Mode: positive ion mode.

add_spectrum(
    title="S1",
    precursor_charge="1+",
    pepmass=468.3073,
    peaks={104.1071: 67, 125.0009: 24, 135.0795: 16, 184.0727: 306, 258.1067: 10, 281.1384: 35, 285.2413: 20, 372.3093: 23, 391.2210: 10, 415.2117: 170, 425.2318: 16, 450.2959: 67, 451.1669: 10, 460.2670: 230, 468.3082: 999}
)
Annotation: Level 3: LPC 14:0 | C22H46NO7P | [M+H]+. Branching and the place of the chain on the backbone are not determined. Observed at 1.1 min.
Fragment ions: 104.1071 C5H14NO+; 125.0009 C2H6O4P+; 135.0795 C9H11O+; 184.0727 C5H15NO4P+; 285.2413 C17H33O3+ loss of C5H14NO4P; 372.3093 C21H42NO4+ loss of CH5O3P; 450.2959 C22H45NO6P+ loss of H2O; 468.3082 C22H47NO7P+ precursor

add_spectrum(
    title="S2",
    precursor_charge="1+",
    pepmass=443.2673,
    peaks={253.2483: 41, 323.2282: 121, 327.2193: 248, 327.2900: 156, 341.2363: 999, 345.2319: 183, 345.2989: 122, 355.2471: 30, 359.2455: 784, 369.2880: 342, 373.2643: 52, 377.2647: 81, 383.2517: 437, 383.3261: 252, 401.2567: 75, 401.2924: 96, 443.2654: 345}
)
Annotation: Ion formula C25H41NaO3P+; adduct and structure open. May be an in-source fragment. Observed at 3.2 min.

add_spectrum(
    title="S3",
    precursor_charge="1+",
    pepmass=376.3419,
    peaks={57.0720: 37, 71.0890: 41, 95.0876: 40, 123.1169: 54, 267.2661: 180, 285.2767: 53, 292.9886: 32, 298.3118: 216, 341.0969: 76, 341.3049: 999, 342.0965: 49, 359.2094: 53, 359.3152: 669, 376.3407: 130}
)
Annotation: Ion formula C21H46NO4+; adduct and structure open. Observed at 3.7 min.
Fragment ions: 123.1169 C9H15+; 267.2661 C18H35O+ loss of C3H11NO3; 285.2767 C18H37O2+ loss of C3H9NO2; 298.3118 C19H40NO+ loss of C2H6O3; 341.3049 C21H41O3+ loss of H2O + NH3; 359.3152 C21H43O4+ loss of NH3; 376.3407 C21H46NO4+ precursor

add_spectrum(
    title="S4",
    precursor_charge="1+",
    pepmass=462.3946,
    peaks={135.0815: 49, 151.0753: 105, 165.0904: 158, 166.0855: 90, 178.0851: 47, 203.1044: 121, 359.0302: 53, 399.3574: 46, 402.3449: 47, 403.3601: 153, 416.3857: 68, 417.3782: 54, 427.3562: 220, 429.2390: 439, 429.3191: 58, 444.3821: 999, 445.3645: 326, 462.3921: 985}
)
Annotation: Ion formula C29H52NO3+; adduct and structure open. Observed at 4.2 min.
Fragment ions: 135.0815 C9H11O+; 151.0753 C9H11O2+; 165.0904 C10H13O2+; 166.0855 C9H12NO2+; 178.0851 C10H12NO2+; 416.3857 C28H50NO+ loss of CH2O2; 427.3562 C29H47O2+ loss of H2O + NH3; 444.3821 C29H50NO2+ loss of H2O; 445.3645 C29H49O3+ loss of NH3; 462.3921 C29H52NO3+ precursor

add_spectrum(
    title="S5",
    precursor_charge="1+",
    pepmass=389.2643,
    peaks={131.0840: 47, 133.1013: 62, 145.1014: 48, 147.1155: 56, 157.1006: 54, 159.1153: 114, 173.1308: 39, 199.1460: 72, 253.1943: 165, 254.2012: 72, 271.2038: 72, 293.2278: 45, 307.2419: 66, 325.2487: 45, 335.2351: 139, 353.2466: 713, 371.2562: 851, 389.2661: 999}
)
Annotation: Formula only (level 4): ion C22H38NaO4+; adduct uncertain. Observed at 4.9 min.
Fragment ions: 133.1013 C10H13+; 145.1014 C11H13+; 157.1006 C12H13+; 293.2278 C22H29+ loss of H9NaO4; 325.2487 C21H34NaO+ loss of CH2O2 + H2O; 371.2562 C22H36NaO3+ loss of H2O; 389.2661 C22H38NaO4+ precursor

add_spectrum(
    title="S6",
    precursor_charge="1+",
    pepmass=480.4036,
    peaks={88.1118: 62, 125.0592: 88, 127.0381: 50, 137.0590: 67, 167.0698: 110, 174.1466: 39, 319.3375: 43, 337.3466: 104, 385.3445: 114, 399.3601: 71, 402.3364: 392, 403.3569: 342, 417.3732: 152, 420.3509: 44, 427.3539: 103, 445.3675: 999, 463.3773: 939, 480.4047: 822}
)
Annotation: Ion formula C29H54NO4+; adduct and structure open. Observed at 5.0 min.
Fragment ions: 125.0592 C7H9O2+; 127.0381 C6H7O3+; 137.0590 C8H9O2+; 167.0698 C9H11O3+; 319.3375 C23H43+ loss of C6H11NO4; 337.3466 C23H45O+ loss of C6H9NO3; 385.3445 C27H45O+ loss of C2H9NO3; 399.3601 C28H47O+ loss of CH7NO3; 402.3364 C26H44NO2+ loss of C3H10O2; 403.3569 C27H47O2+ loss of C2H7NO2; 417.3732 C28H49O2+ loss of CH5NO2; 427.3539 C29H47O2+ loss of 2 H2O + NH3; 445.3675 C29H49O3+ loss of H2O + NH3; 463.3773 C29H51O4+ loss of NH3; 480.4047 C29H54NO4+ precursor

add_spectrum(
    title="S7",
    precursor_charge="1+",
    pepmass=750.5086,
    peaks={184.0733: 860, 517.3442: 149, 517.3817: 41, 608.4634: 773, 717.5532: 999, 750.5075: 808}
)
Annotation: Lipid: PC 34:6 (C42H72NO8P, [M+H]+). Observed at 5.1 min.
Fragment ions: 184.0733 C5H15NO4P+; 517.3442 C31H50O4P+; 517.3817 C32H54O3P+; 750.5075 C42H73NO8P+ precursor

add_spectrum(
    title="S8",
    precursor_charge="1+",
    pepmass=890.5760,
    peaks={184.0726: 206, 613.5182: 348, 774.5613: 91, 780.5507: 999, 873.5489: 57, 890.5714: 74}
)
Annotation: Ion formula C46H85NO13P+; adduct and structure open. Class: Glycerophospholipids. Observed at 5.6 min.
Fragment ions: 184.0726 C5H15NO4P+; 613.5182 C40H69O4+; 774.5613 C42H81NO9P+ loss of C4H4O4; 873.5489 C46H82O13P+ loss of NH3; 890.5714 C46H85NO13P+ precursor

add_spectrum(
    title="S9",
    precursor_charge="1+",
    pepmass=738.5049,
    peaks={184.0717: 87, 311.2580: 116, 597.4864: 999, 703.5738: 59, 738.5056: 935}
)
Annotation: Ion formula C41H73NO8P+; adduct and structure open. Observed at 5.9 min.
Fragment ions: 311.2580 C19H35O3+; 597.4864 C39H65O4+ loss of C2H8NO4P; 738.5056 C41H73NO8P+ precursor

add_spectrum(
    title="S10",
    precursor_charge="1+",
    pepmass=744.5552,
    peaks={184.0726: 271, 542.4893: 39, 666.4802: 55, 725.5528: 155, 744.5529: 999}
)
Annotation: Ion formula C41H79NO8P+; adduct and structure open. Observed at 5.9 min.
Fragment ions: 184.0726 C5H15NO4P+; 666.4802 C38H69NO6P+ loss of C3H10O2; 744.5529 C41H79NO8P+ precursor

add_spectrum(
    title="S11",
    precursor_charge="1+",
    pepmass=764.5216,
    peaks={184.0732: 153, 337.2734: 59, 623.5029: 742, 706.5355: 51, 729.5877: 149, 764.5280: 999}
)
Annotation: Ion formula C43H75NO8P+; adduct and structure open. Class: Glycerophospholipids. Observed at 6.1 min.
Fragment ions: 184.0732 C5H15NO4P+; 337.2734 C21H37O3+; 623.5029 C41H67O4+ loss of C2H8NO4P; 764.5280 C43H75NO8P+ precursor

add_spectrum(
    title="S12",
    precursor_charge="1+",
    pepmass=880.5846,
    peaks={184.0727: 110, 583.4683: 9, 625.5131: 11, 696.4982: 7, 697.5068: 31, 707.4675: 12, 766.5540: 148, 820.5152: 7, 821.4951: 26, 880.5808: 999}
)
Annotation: Lipid: PC 44:11 (C52H82NO8P, [M+H]+). Observed at 6.1 min.
Fragment ions: 184.0727 C5H15NO4P+; 707.4675 C40H68O8P+ loss of C12H15N; 766.5540 C47H77NO5P+ loss of C5H6O3; 880.5808 C52H83NO8P+ precursor

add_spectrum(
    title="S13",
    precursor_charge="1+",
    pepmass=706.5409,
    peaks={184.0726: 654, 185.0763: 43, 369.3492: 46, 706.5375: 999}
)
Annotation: Ion C38H77NO8P+, likely [M+H]+ of C38H76NO8P; structure open. Class: Glycerophospholipids. Observed at 6.1 min.
Fragment ions: 184.0726 C5H15NO4P+; 369.3492 C27H45+; 706.5375 C38H77NO8P+ precursor

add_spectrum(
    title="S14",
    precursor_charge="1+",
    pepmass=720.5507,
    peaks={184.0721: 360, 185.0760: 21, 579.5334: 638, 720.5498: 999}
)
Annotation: Ion formula C39H79NO8P+; adduct and structure open. Observed at 6.4 min.
Fragment ions: 184.0721 C5H15NO4P+; 579.5334 C37H71O4+ loss of C2H8NO4P; 720.5498 C39H79NO8P+ precursor

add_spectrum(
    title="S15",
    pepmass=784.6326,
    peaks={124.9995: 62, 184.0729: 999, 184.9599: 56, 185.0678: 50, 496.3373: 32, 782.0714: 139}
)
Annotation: Unknown. Observed at 6.6 min.

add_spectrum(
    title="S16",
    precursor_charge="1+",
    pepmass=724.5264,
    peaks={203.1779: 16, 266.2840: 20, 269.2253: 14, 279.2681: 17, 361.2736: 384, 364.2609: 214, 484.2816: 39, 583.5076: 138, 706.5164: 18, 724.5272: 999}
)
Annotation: Ion formula C41H75NO7P+; adduct and structure open. Observed at 6.7 min.
Fragment ions: 203.1779 C15H23+; 266.2840 C18H36N+; 279.2681 C19H35O+; 361.2736 C23H37O3+; 484.2816 C25H43NO6P+; 583.5076 C39H67O3+ loss of C2H8NO4P; 706.5164 C41H73NO6P+ loss of H2O; 724.5272 C41H75NO7P+ precursor

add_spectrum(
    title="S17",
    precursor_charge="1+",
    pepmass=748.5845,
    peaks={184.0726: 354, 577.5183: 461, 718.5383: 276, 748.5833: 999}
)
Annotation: Lipid: PC 33:0 (C41H82NO8P, [M+H]+). Observed at 6.9 min.
Fragment ions: 184.0726 C5H15NO4P+; 577.5183 C37H69O4+ loss of C4H14NO4P; 718.5383 C39H77NO8P+ loss of C2H6; 748.5833 C41H83NO8P+ precursor

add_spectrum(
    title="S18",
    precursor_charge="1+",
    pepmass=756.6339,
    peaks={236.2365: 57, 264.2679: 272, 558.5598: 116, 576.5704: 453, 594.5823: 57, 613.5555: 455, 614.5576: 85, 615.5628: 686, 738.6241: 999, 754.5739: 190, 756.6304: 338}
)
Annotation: Lipid HexCer 38:1;O2 (C44H85NO8, [M+H]+); chains and positions are not fixed. Observed at 7.4 min.
Fragment ions: 236.2365 C16H30N+; 264.2679 C18H34N+; 558.5598 C38H72NO+ loss of C6H14O7; 576.5704 C38H74NO2+ loss of C6H12O6; 594.5823 C38H76NO3+ loss of C6H10O5; 613.5555 C41H73O3+ loss of C3H13NO5; 738.6241 C44H84NO7+ loss of H2O; 756.6304 C44H86NO8+ precursor

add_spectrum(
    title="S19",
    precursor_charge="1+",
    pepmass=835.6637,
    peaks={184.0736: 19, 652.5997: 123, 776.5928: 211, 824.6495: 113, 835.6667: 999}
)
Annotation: Ion C47H93N2NaO6P+, likely [M+Na]+ of C47H93N2O6P; structure open. Observed at 7.8 min.
Fragment ions: 776.5928 C44H84NNaO6P+ loss of C3H9N; 835.6667 C47H93N2NaO6P+ precursor

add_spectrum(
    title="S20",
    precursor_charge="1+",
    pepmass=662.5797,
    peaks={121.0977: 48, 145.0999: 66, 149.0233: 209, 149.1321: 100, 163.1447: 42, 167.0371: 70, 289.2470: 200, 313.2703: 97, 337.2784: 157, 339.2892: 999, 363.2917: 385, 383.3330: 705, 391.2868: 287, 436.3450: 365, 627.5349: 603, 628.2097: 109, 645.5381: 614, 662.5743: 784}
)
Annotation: Ion formula C41H76NO5+; adduct and structure open. Observed at 8.0 min.
Fragment ions: 145.0999 C11H13+; 149.0233 C8H5O3+; 149.1321 C11H17+; 337.2784 C24H35N+•; 339.2892 C21H39O3+; 391.2868 C24H39O4+; 436.3450 C26H46NO4+; 627.5349 C41H71O4+ loss of H2O + NH3; 662.5743 C41H76NO5+ precursor

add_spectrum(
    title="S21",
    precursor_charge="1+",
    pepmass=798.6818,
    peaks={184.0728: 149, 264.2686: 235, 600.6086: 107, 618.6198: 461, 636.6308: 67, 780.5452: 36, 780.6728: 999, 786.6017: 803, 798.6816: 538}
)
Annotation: Ion C47H92NO8+, likely [M+H]+ of C47H91NO8; structure open. Observed at 8.2 min.
Fragment ions: 184.0728 C9H12O4+•; 264.2686 C18H34N+; 600.6086 C41H78NO+ loss of C6H14O7; 618.6198 C41H80NO2+ loss of C6H12O6; 636.6308 C41H82NO3+ loss of C6H10O5; 780.6728 C47H90NO7+ loss of H2O; 798.6816 C47H92NO8+ precursor

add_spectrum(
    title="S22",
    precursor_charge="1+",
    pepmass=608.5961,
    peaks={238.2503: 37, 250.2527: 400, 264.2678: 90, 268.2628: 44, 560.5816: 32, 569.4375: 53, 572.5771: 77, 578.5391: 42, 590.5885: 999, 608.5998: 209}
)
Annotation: Ion formula C39H78NO3+; adduct and structure open. Class: Sphingolipids. Observed at 8.3 min.
Fragment ions: 250.2527 C17H32N+; 264.2678 C18H34N+; 268.2628 C17H34NO+; 572.5771 C39H74NO+ loss of 2 H2O; 590.5885 C39H76NO2+ loss of H2O; 608.5998 C39H78NO3+ precursor

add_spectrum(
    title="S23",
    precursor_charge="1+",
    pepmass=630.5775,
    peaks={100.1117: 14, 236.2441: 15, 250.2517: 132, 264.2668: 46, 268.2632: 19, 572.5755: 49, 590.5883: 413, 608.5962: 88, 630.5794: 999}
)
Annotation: Ion C39H77NNaO3+, likely [M+Na]+ of C39H77NO3; structure open. Observed at 8.3 min.
Fragment ions: 268.2632 C17H34NO+; 630.5794 C39H77NNaO3+ precursor

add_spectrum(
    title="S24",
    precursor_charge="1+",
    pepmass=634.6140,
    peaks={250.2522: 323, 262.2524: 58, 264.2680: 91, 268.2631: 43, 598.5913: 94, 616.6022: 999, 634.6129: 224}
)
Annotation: Ion C41H80NO3+, likely [M+H]+ of C41H79NO3; structure open. Observed at 8.3 min.
Fragment ions: 250.2522 C17H32N+; 262.2524 C18H32N+; 264.2680 C18H34N+; 268.2631 C17H34NO+; 598.5913 C41H76NO+ loss of 2 H2O; 616.6022 C41H78NO2+ loss of H2O; 634.6129 C41H80NO3+ precursor

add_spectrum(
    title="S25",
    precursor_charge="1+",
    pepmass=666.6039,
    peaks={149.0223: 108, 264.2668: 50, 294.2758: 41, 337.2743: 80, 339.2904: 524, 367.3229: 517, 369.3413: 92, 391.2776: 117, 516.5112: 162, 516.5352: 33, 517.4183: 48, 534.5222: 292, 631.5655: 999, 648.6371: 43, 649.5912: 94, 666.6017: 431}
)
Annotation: Ion formula C41H80NO5+; adduct and structure open. Observed at 8.6 min.
Fragment ions: 149.0223 C8H5O3+; 264.2668 C18H34N+; 337.2743 C21H37O3+; 339.2904 C21H39O3+; 367.3229 C23H43O3+; 516.5112 C35H66NO+ loss of C6H14O4; 534.5222 C35H68NO2+ loss of C6H12O3; 631.5655 C41H75O4+ loss of H2O + NH3; 666.6017 C41H80NO5+ precursor

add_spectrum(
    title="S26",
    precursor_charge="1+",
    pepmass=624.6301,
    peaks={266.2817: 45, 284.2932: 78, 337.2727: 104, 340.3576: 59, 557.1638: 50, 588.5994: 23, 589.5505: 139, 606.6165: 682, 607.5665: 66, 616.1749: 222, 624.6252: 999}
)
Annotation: Ion C40H82NO3+, likely [M+H]+ of C40H81NO3; structure open. Observed at 8.7 min.
Fragment ions: 284.2932 C18H38NO+; 340.3576 C22H46NO+; 606.6165 C40H80NO2+ loss of H2O; 624.6252 C40H82NO3+ precursor

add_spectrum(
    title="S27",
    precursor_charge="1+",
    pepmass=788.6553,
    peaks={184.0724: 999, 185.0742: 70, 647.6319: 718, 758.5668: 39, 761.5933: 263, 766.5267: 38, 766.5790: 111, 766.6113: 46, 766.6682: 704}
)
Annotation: Ion formula C45H91NO7P+; adduct and structure open. Observed at 8.9 min.
Fragment ions: 184.0724 C5H15NO4P+; 647.6319 C43H83O3+ loss of C2H8NO4P

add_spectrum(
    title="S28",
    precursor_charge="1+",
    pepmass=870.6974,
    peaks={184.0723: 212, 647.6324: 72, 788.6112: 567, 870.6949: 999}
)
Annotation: Lipid PC 42:2 (C50H96NO8P, [M+H]+); chains and positions are not fixed. Observed at 8.9 min.
Fragment ions: 184.0723 C5H15NO4P+; 647.6324 C43H83O3+; 788.6112 C44H87NO8P+ loss of C6H10; 870.6949 C50H97NO8P+ precursor

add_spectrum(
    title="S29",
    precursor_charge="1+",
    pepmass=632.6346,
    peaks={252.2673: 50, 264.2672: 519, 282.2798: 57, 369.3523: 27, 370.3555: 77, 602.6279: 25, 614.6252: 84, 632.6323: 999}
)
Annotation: Ion formula C42H82NO2+; adduct and structure open. Observed at 8.9 min.
Fragment ions: 252.2673 C17H34N+; 264.2672 C18H34N+; 282.2798 C18H36NO+; 614.6252 C42H80NO+ loss of H2O; 632.6323 C42H82NO2+ precursor

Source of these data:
Sample origin: Mus musculus
Study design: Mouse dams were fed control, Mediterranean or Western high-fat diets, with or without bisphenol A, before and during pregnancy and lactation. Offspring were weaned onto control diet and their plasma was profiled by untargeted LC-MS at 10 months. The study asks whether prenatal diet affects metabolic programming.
Sample: time: 10 months; treatment: maternal control diet plus BPA; material: plasma
Title: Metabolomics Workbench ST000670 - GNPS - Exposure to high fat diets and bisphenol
